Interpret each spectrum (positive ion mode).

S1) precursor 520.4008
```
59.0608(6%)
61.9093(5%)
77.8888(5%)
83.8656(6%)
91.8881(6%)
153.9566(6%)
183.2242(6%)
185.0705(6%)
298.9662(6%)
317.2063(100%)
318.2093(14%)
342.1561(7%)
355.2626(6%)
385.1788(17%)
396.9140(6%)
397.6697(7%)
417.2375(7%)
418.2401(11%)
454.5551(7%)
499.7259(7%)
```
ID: No annotation. tR 377 s.

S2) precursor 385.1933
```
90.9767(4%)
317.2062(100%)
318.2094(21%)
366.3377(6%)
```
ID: Unassigned. tR 380 s.

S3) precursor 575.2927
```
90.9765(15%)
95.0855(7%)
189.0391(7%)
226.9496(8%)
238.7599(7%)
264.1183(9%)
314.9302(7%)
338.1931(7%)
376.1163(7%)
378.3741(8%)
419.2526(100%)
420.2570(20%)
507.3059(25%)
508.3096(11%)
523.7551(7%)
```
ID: No annotation. tR 374 s.

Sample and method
Source: Homo sapiens
Acquired on: Q Exactive
Study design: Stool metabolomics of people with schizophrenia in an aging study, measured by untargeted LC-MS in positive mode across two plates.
This injection: method: positive mode, Q Exactive; clinical group: schizophrenia; material: stool
Study: Schizophrenia and aging study
